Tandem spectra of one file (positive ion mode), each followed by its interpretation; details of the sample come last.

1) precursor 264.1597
main peaks: [117.070 [C9H9+ (C6H13NO3 lost)] 205.086 [C12H13O3+ (C3H9N lost)] 264.160 [C15H22NO3+ (precursor)]]
other peaks: [98.132 111.044 119.086 120.887 129.070 [C10H9+ (C5H13NO3 lost)] 131.086 [C10H11+ (C5H11NO3 lost)] 145.065 [C10H9O+ (C5H13NO2 lost)] 147.080 159.081 [C11H11O+ (C4H11NO2 lost)] 161.096 [C11H13O+ (C4H9NO2 lost)] 163.075 169.087 173.060 175.111 177.091 [C11H13O2+ (C4H9NO lost)] 218.154 220.170 [C14H22NO+ (CO2 lost)] 223.096 246.114 246.150]
Best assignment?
Ion formula C15H22NO3+; adduct and structure open. Estimated probability 0.99. tR 3.2 min.

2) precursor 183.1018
main peaks: [93.070 [C7H9+ (C3H6O3 lost)] 95.086 [C7H11+ (C3H4O3 lost)] 97.065 [C6H9O+ (C4H6O2 lost)] 99.044 [C5H7O2+ (C5H8O lost)] 113.964 119.086 [C9H11+ (CH2O2 + H2O lost)] 123.080 [C8H11O+ (C2H4O2 lost)] 125.060 [C7H9O2+ (C3H6O lost)] 127.075 [C7H11O2+ (C3H4O lost)] 137.096 [C9H13O+ (CH2O2 lost)] 147.081 [C10H11O+ (2 H2O lost)] 155.107 [C9H15O2+ (CO lost)] 165.091 [C10H13O2+ (H2O lost)] 183.102 [C10H15O3+ (precursor)]]
other peaks: [79.054 81.070 [C6H9+ (C4H6O3 lost)] 83.049 [C5H7O+ (C5H8O2 lost)] 85.029 85.065 [C5H9O+ (C5H6O2 lost)] 91.054 95.049 [C6H7O+ (C4H8O2 lost)] 101.060 105.070 [C8H9+ (C2H6O3 lost)] 109.065 [C7H9O+ (C3H6O2 lost)] 109.101 [C8H13+ (C2H2O3 lost)] 111.044 113.060 131.974 137.060 141.091 [C8H13O2+ (C2H2O lost)] 141.959 155.071 [C8H11O3+ (C2H4 lost)] 159.969 165.055]
What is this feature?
Ion formula C10H15O3+; adduct and structure open. Estimated probability 1.00. tR 3.2 min.

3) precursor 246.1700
main peaks: [85.028 [C4H5O2+ (C8H19NO2 lost)] 88.076 [C4H10NO+ (C8H14O3 lost)] 95.086 [C7H11+ (C5H13NO4 lost)] 99.044 [C5H7O2+ (C7H17NO2 lost)] 106.086 [C4H12NO2+ (C8H12O2 lost)] 110.097 [C7H12N+ (C5H12O4 lost)] 114.091 [C6H12NO+ (C6H12O3 lost)] 123.080 [C8H11O+ (C4H13NO3 lost)] 125.060 [C7H9O2+ (C5H15NO2 lost)] 128.107 [C7H14NO+ (C5H10O3 lost)] 146.118 [C7H16NO2+ (C5H8O2 lost)] 151.076 [C9H11O2+ (C3H13NO2 lost)] 165.091 [C10H13O2+ (C2H11NO2 lost)] 182.117 [C10H16NO2+ (C2H8O2 lost)] 183.102 [C10H15O3+ (C2H9NO lost)] 185.118 [C10H17O3+ (C2H7NO lost)] 187.075 190.108 [C8H16NO4+ (C4H8 lost)] 193.086 211.096 228.123 228.160 [C12H22NO3+ (H2O lost)] 229.107 246.171 [C12H24NO4+ (precursor)]]
other peaks: [78.993 93.070 [C7H9+ (C5H15NO4 lost)] 96.081 [C6H10N+ (C6H14O4 lost)] 169.087 200.129 [C10H18NO3+ (C2H6O lost)] 210.113 228.198]
What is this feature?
Ion formula C12H24NO4+; adduct and structure open. Estimated probability 0.98. tR 3.3 min.

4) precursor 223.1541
main peaks: [89.060 [C4H9O2+ (C6H14O3 lost)] 103.076 [C5H11O2+ (C5H12O3 lost)] 149.024 164.079 164.920 223.153 [C10H23O5+ (precursor)]]
other peaks: [81.070 81.101 87.044 [C4H7O2+ (C6H16O3 lost)] 95.049 117.091 121.101 [C9H13+ (CH10O5 lost)] 135.080 [C9H11O+ (CH12O4 lost)] 147.102 [C7H15O3+ (C3H8O2 lost)] 156.112 159.080 163.075 163.112 177.054 177.089 205.084]
Best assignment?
C10H23O5+; most likely C10H22O5 as [M+H]+. No structure assigned. Class: Organooxygen compounds. Estimated probability 0.94. tR 3.4 min.
Chance of each structure for C10H22O5 [M+H]+: CC(O)COC(C)COCCOCCO (in silico) 0.16 | 2-[2-[2-(2-hydroxyethoxy)ethoxy]propoxy]propan-1-ol, CC(CO)OCC(C)OCCOCCO 0.08 | CC(CO)OC(C)COCCOCCO (in silico) 0.03 | other 0.73

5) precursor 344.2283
main peaks: [89.060 [C4H9O2+ (*CCOCCO)] 133.086 [C6H13O3+ (*CCOCCOCCO)] 177.112 [C8H17O4+ (*CCOCCOCCOCCO)] 327.202 [C14H31O8+ (NH3 lost)]]
other peaks: [87.044 221.138 239.148 [C10H23O6+ (*OCCOCCOCCOCCOCCO)] 283.174 285.076]
Best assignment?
[M+NH4]+ of C14H30O8: heptaethylene glycol, OCCOCCOCCOCCOCCOCCOCCO. Estimated probability 0.96. tR 3.4 min.
Chance of each structure for C14H30O8 [M+NH4]+: heptaethylene glycol, OCCOCCOCCOCCOCCOCCOCCO 0.96 | other 0.04

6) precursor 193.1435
main peaks: [117.091 [C6H13O2+ (C3H8O2 lost)] 120.053 193.142 [C9H21O4+ (precursor)]]
other peaks: [99.081 [C6H11O+ (C3H10O3 lost)] 119.049 175.133]
Which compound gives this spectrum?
Ion formula C9H21O4+; adduct and structure open. Estimated probability 0.99. tR 3.5 min.

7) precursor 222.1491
main peaks: [163.076 [C10H11O2+ (C3H9N lost)] 222.149 [C13H20NO2+ (precursor)]]
other peaks: [91.054 117.070 119.086 [C9H11+ (C4H9NO2 lost)] 145.065 [C10H9O+ (C3H11NO lost)]]
Annotation?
Ion formula C13H20NO2+; adduct and structure open. Estimated probability 1.00. tR 3.3 min.

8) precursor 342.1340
main peaks: [119.049 [C8H7O+] 255.066 [C15H11O4+ (C4H9NO lost)] 283.061 [C16H11O5+ (C3H9N lost)] 342.134 [C19H20NO5+ (precursor)]]
other peaks: [87.044 [C4H7O2+] 133.029 [C8H5O2+] 165.018 [C8H5O4+ (C11H15NO lost)] 195.082 221.096 [C16H13O+ (C3H7NO4 lost)] 237.091 [C16H13O2+ (C3H7NO3 lost)] 239.070 [C15H11O3+ (C4H9NO2 lost)] 265.049 [C16H9O4+ (C3H11NO lost)] 265.086 [C17H13O3+ (C2H7NO2 lost)] 283.095 301.072]
Which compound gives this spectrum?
Ion formula probably C19H20NO5+. Estimated probability 0.85. tR 3.3 min.

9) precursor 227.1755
main peaks: [100.112 [C6H14N+ (C6H9NO2 lost)] 209.165 [C12H21N2O+ (H2O lost)] 227.176 [C12H23N2O2+ (precursor)]]
other peaks: [83.086]
Identity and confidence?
Ion formula C12H23N2O2+; adduct and structure open. Estimated probability 1.00. tR 3.5 min.

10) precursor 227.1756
main peaks: [100.112 [C6H14N+ (C6H9NO2 lost)] 209.165 [C12H21N2O+ (H2O lost)] 227.176 [C12H23N2O2+ (precursor)]]
other peaks: [83.086 [C6H11+ (C6H12N2O2 lost)]]
Annotation?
Ion formula C12H23N2O2+; adduct and structure open. Estimated probability 1.00. tR 3.3 min.

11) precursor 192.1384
main peaks: [119.049 [C8H7O+ (*C(=O)c1cccc(C)c1)] 192.138 [C12H18NO+ (precursor)]]
other peaks: [91.054 [C7H7+ (*c1cccc(C)c1)] 100.076 [C5H10NO+ (*C(=O)N(CC)CC)] 105.070 [C8H9+ (C4H9NO lost)] 109.065 [C7H9O+ (C5H9N lost)] 133.065 [C9H9O+ (C3H9N lost)]]
What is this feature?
Neutral formula C12H17NO ([M+H]+); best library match DEET, SMILES CCN(CC)C(=O)c1cccc(C)c1. tR 3.3 min.

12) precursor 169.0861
main peaks: [109.065 [C7H9O+ (C2H4O2 lost)] 111.044 [C6H7O2+ (C3H6O lost)] 123.081 [C8H11O+ (CH2O2 lost)] 151.076 [C9H11O2+ (H2O lost)]]
other peaks: [79.054 81.070 [C6H9+ (C3H4O3 lost)] 83.049 93.070 95.086 [C7H11+ (C2H2O3 lost)] 99.044 [C5H7O2+ (C4H6O lost)] 100.112 105.070 [C8H9+ (CH2O2 + H2O lost)] 107.086 [C8H11+ (CH2O3 lost)] 109.101 111.081 [C7H11O+ (C2H2O2 lost)] 118.035 124.112 125.107 128.020 140.131 141.091 146.030 169.087 [C9H13O3+ (precursor)]]
Best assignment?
Ion formula C9H13O3+; adduct and structure open. Estimated probability 1.00. tR 3.5 min.
Chance of each structure for C9H12O3 [M+H]+: 3-methyl-2-(3-oxobutyl)-2H-furan-5-one, CC(=O)CCC1OC(=O)C=C1C 0.18 | Epoxyoxophorone, CC1(C)CC(=O)C2OC2(C)C1=O 0.04 | 2-(3-oxobutyl)cyclopentane-1,3-dione, CC(=O)CCC1C(=O)CCC1=O 0.03 | CC(=O)CCC1=C(C)COC1=O (in silico) 0.03 | other 0.72

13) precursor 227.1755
main peaks: [100.112 [C6H14N+ (C6H9NO2 lost)] 209.165 [C12H21N2O+ (H2O lost)] 227.176 [C12H23N2O2+ (precursor)]]
other peaks: [83.086]
Best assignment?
Ion formula C12H23N2O2+; adduct and structure open. Estimated probability 1.00. tR 3.4 min.

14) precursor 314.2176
main peaks: [89.060 [C4H9O2+] 133.086 [C6H13O3+ (C7H19NO4 lost)] 255.066 297.191 [C13H29O7+ (NH3 lost)]]
other peaks: [87.044 [C4H7O2+] 103.075 [C5H11O2+] 107.070 147.102 [C7H15O3+ (C6H17NO4 lost)] 151.097 177.112 195.123 [C8H19O5+ (C5H13NO2 lost)] 221.139 227.071 239.149 [C10H23O6+ (C3H9NO lost)] 279.180]
Identity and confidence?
C13H32NO7+; most likely C13H28O7 as [M+NH4]+. No structure assigned. Estimated probability 0.98. tR 3.5 min.
Chance of each structure for C13H28O7 [M+NH4]+: hexaethylene glycol monomethyl ether, COCCOCCOCCOCCOCCOCCO 0.30 | OCCCOCCOCCOCCOCCOCCO 0.25 | CC(O)COCCOCCOCCOCCOCCO 0.07 | other 0.38

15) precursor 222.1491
main peaks: [163.076 [C10H11O2+ (C3H9N lost)] 222.149 [C13H20NO2+ (precursor)]]
other peaks: [91.054 117.070 119.086 [C9H11+ (C4H9NO2 lost)] 145.065 [C10H9O+ (C3H11NO lost)]]
Which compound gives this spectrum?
Ion formula C13H20NO2+; adduct and structure open. Estimated probability 1.00. tR 3.2 min.

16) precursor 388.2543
main peaks: [89.060 [C4H9O2+ (*CCOCCO)] 133.086 [C6H13O3+ (*CCOCCOCCO)] 177.112 [C8H17O4+ (*CCOCCOCCOCCO)] 371.228 [C16H35O9+ (NH3 lost)]]
other peaks: [87.044 [C4H7O2+] 99.044 147.906 283.173]
Annotation?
[M+NH4]+ of C16H34O9: Octaethylene glycol, OCCOCCOCCOCCOCCOCCOCCOCCO. Class: Organooxygen compounds. Estimated probability 0.91. tR 3.4 min.
Chance of each structure for C16H34O9 [M+NH4]+: Octaethylene glycol, OCCOCCOCCOCCOCCOCCOCCOCCO 0.91 | other 0.09

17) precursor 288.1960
main peaks: [288.196 [C18H26NO2+ (precursor)]]
other peaks: [82.940 83.050 [C5H7O+] 84.044 [C4H6NO+] 88.076 [C4H10NO+] 95.086 [C7H11+ (C11H15NO2 lost)] 117.069 [C9H9+ (C9H17NO2 lost)] 123.044 [C7H7O2+ (C11H19N lost)] 129.869 143.086 [C11H11+ (C7H15NO2 lost)] 145.101 [C11H13+ (C7H13NO2 lost)] 155.086 [C12H11+ (C6H15NO2 lost)] 157.101 [C12H13+ (C6H13NO2 lost)] 165.091 [C10H13O2+ (C8H13N lost)] 183.116 [C14H15+ (C4H11NO2 lost)] 185.095 [C13H13O+ (C5H13NO lost)] 199.113 [C14H15O+ (C4H11NO lost)] 207.102 211.112 [C15H15O+ (C3H11NO lost)] 217.085 225.112 229.050 229.087 229.122 [C15H17O2+ (C3H9N lost)] 235.097 235.134 253.107]
Identity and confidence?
Ion formula C18H26NO2+; adduct and structure open. Estimated probability 0.97. tR 3.4 min.

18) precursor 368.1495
main peaks: [264.078 [C17H12O3+•] 368.150 [C21H22NO5+ (precursor)]]
other peaks: [178.078 191.086 219.081 [C16H11O+ (C5H11NO4 lost)] 220.088 247.076 [C17H11O2+ (C4H11NO3 lost)] 263.071 265.086 [C17H13O3+ (C4H9NO2 lost)] 281.083 291.065 [C18H11O4+ (C3H11NO lost)] 309.076 [C18H13O5+ (C3H9N lost)] 327.087]
Best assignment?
Ion formula probably C21H22NO5+. Estimated probability 0.81. tR 3.5 min.

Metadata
Acquired on: Q Exactive
Study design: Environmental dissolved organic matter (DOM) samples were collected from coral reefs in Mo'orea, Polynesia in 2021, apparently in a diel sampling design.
Run type: blank
Study: Moorea2021 Diel PearlJam Recharge
Accession: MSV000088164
